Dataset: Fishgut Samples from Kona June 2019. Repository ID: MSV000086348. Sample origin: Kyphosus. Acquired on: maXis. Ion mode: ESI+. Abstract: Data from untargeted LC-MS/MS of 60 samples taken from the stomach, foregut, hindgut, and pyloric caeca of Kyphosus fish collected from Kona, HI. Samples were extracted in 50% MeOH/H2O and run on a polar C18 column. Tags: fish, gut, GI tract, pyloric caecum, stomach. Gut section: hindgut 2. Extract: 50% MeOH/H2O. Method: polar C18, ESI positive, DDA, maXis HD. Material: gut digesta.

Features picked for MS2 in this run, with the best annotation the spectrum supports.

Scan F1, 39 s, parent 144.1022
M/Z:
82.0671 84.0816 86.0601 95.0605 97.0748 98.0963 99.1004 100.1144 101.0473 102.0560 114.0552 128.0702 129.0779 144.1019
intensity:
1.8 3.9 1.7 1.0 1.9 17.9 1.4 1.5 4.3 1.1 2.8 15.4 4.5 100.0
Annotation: The ion is C7H14NO2+.
Peak formulas, by exact mass: m/z 144.1019 C7H14NO2+ (precursor) | m/z 128.0702 C6H10NO2+ (CH4 lost) | m/z 114.0552 C5H8NO2+ (C2H6 lost) | m/z 102.0560 C4H8NO2+ (C3H6 lost) | m/z 98.0963 C6H12N+ (CH2O2 lost) | m/z 86.0601 C4H8NO+ (C3H6O lost) | m/z 84.0816 C5H10N+ (C2H4O2 lost)

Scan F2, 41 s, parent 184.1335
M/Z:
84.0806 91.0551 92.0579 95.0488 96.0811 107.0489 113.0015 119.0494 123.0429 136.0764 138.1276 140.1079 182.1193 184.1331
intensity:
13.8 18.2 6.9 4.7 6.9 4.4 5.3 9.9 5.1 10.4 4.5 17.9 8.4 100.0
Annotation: The ion is C10H18NO2+.
Peak formulas, by exact mass: m/z 184.1331 C10H18NO2+ (precursor) | m/z 140.1079 C8H14NO+ (C2H4O lost) | m/z 138.1276 C9H16N+ (CH2O2 lost) | m/z 136.0764 C8H10NO+ (C2H8O lost) | m/z 107.0489 C7H7O+ (C3H11NO lost) | m/z 96.0811 C6H10N+ (C4H8O2 lost) | m/z 95.0488 C6H7O+ (C4H11NO lost) | m/z 91.0551 C7H7+ (C3H11NO2 lost) | m/z 84.0806 C5H10N+

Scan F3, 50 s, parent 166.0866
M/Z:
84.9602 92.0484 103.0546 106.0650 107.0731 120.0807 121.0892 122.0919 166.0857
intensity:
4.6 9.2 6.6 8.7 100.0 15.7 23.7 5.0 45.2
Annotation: Likely formula C9H11NO2 ([M+H]+, ion C9H12NO2+). Likely class: Pyridines and derivatives.
Peak formulas, by exact mass: m/z 166.0857 C9H12NO2+ (precursor) | m/z 121.0892 C8H11N+• | m/z 120.0807 C8H10N+ (CH2O2 lost) | m/z 107.0731 C7H9N+• | m/z 106.0650 C7H8N+ (C2H4O2 lost) | m/z 103.0546 C8H7+ (CH5NO2 lost)
